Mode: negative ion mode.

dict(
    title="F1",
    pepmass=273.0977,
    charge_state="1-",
    ms2=[(59.0138, 100, "C2H3O2-"), (213.0773, 72, "C10H13O5- (loss of C2H4O2)"), (273.0977, 51, "C12H17O7- (precursor)"), (87.0085, 38, "C3H3O3-"), (57.0345, 37, "C3H5O-"), (123.0696, 16)]
)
The ion is C12H17O7-. Confidence 0.99. tR 12.8 min. CE 30.

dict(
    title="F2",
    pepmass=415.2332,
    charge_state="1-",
    ms2=[(59.0139, 100, "C2H3O2-"), (87.0087, 27, "C3H3O3-"), (143.0716, 23, "C7H11O3-"), (67.0411, 15), (113.0613, 15, "C6H9O2-"), (169.8787, 13), (186.0708, 13)]
)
The ion is C21H35O8-. Confidence 0.98. tR 12.8 min. CE 30.

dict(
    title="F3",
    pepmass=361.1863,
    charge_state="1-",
    ms2=[(59.0137, 100, "C2H3O2-"), (99.0449, 20, "C5H7O2-"), (73.0295, 20, "C3H5O2-"), (113.0610, 18, "C6H9O2-"), (157.8747, 18), (164.8713, 17), (90.8765, 16)]
)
The ion is C17H29O8-. Confidence 0.99. tR 12.8 min. CE 30.

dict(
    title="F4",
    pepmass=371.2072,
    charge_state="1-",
    ms2=[(59.0139, 100, "C2H3O2-"), (87.0089, 44, "C3H3O3-"), (337.2757, 28), (301.2258, 23)]
)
The ion is C19H31O7-. Confidence 0.93. tR 12.8 min. CE 30.

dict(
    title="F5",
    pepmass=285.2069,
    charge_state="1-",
    ms2=[(285.2072, 100, "C16H29O4- (precursor)"), (59.0139, 80, "C2H3O2-"), (136.1615, 19), (94.9067, 18)]
)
The ion is C16H29O4-. Confidence 0.95. tR 12.8 min. CE 30.

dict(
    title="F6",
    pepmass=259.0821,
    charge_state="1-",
    ms2=[(87.0088, 100, "C3H3O3-"), (59.0136, 71, "C2H3O2-"), (143.0716, 21, "C7H11O3-"), (99.0452, 19, "C5H7O2-"), (259.0858, 19), (113.0604, 17, "C6H9O2-"), (139.8928, 14)]
)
The ion is C11H15O7-. Confidence 0.99. tR 12.8 min. CE 30.

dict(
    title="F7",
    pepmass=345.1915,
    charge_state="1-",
    ms2=[(59.0138, 100, "C2H3O2-"), (57.0345, 24, "C3H5O-"), (87.0090, 22, "C3H3O3-"), (113.0611, 20, "C6H9O2-"), (73.0294, 16, "C3H5O2-"), (97.0661, 15, "C6H9O-"), (94.0972, 12), (277.7474, 11)]
)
The ion is C17H29O7-. Confidence 0.98. tR 12.8 min. CE 30.

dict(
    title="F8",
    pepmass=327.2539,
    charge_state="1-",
    ms2=[(327.2541, 100, "C19H35O4- (precursor)"), (59.0139, 55, "C2H3O2-"), (113.0605, 23, "C6H9O2-"), (92.9403, 21)]
)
The ion is C19H35O4-. Confidence 0.99. tR 12.8 min. CE 30.

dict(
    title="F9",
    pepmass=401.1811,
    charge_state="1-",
    ms2=[(59.0138, 100, "C2H3O2-"), (113.0613, 24, "C6H9O2-"), (118.1481, 21), (97.0660, 17, "C6H9O-")]
)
The ion is C19H29O9-. Confidence 0.90. tR 12.8 min. CE 30.

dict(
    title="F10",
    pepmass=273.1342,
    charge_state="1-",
    ms2=[(213.0764, 100, "C10H13O5- (loss of C3H8O)"), (59.0138, 92, "C2H3O2-"), (273.1352, 75, "C13H21O6- (precursor)"), (87.0089, 38, "C3H3O3-"), (57.0345, 18, "C3H5O-"), (97.0657, 18, "C6H9O-"), (113.0908, 18), (68.8963, 17), (189.0434, 15)]
)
The ion is C13H21O6-. Confidence 1.00. tR 12.8 min. CE 30.

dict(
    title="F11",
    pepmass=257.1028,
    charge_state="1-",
    ms2=[(257.1040, 100, "C12H17O6- (precursor)"), (87.0089, 62, "C3H3O3-"), (153.0922, 49, "C9H13O2-"), (59.0137, 44, "C2H3O2-"), (57.0346, 41, "C3H5O-"), (89.1048, 31), (58.0469, 29), (239.1281, 29), (154.0992, 28), (68.0956, 27)]
)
The ion is C12H17O6-. Confidence 0.99. tR 12.8 min. CE 30.

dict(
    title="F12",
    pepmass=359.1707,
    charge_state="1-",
    ms2=[(59.0139, 100, "C2H3O2-"), (87.0086, 13, "C3H3O3-"), (113.0601, 12, "C6H9O2-"), (246.9084, 10)]
)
The ion is C17H27O8-. Confidence 0.98. tR 12.8 min. CE 30.

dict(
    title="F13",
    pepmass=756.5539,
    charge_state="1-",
    ms2=[(281.2485, 100, "C18H33O2-"), (267.2327, 57, "C17H31O2-"), (756.5534, 14, "C42H79NO8P- (precursor)"), (279.2314, 8), (282.2521, 5), (168.0434, 5, "C4H11NO4P-")]
)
C42H79NO8P-; most likely C42H80NO8P as [M-H]-. No structure assigned. Confidence 0.99. tR 12.8 min. CE 30.

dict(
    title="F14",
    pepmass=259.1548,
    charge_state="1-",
    ms2=[(87.0087, 100, "C3H3O3-"), (59.0138, 57, "C2H3O2-"), (259.1563, 51, "C13H23O5- (precursor)"), (99.0452, 26, "C5H7O2-"), (57.0346, 19, "C3H5O-"), (143.0717, 17, "C7H11O3-"), (111.0815, 15, "C7H11O-"), (97.0658, 15, "C6H9O-"), (128.9747, 15)]
)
The ion is C13H23O5-. Confidence 1.00. tR 12.8 min. CE 30.

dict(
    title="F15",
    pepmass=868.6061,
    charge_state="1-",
    ms2=[(303.2329, 100, "C20H31O2-"), (283.2643, 63, "C18H35O2-"), (794.5676, 25), (508.3444, 8), (304.2364, 6), (303.1890, 5), (281.2500, 4)]
)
PC 18:0_20:4, C46H84NO8P, [M+CH3COO]-; phosphatidylcholine by its class-specific fragments. tR 12.8 min. CE 30.

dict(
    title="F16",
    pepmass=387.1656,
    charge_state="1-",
    ms2=[(59.0138, 100, "C2H3O2-"), (99.0453, 30, "C5H7O2-"), (87.0085, 29, "C3H3O3-"), (57.0346, 23, "C3H5O-"), (283.3152, 22), (77.0141, 20), (271.0095, 20)]
)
The ion is C18H27O9-. Confidence 0.99. tR 12.8 min. CE 30.

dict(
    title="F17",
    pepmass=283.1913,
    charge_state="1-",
    ms2=[(283.1940, 100, "C16H27O4- (precursor)"), (83.0497, 34, "C5H7O-"), (57.0344, 27, "C3H5O-"), (134.8907, 26), (101.8621, 26)]
)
The ion is C16H27O4-. Confidence 0.90. tR 12.8 min. CE 30.
Possible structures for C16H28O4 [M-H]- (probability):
Koninginin A, CCCCCCC1OC23OC1CCC2C(O)CCC3O: 0.18
not listed: 0.82

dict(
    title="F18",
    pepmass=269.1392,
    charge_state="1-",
    ms2=[(72.9932, 100, "C2HO3-"), (59.0136, 60, "C2H3O2-"), (136.9871, 58)]
)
The ion is C14H21O5-. Confidence 0.92. tR 12.8 min. CE 30.

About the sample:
Instrument: Thermo Orbitrap ID-X Tribrid
Preparation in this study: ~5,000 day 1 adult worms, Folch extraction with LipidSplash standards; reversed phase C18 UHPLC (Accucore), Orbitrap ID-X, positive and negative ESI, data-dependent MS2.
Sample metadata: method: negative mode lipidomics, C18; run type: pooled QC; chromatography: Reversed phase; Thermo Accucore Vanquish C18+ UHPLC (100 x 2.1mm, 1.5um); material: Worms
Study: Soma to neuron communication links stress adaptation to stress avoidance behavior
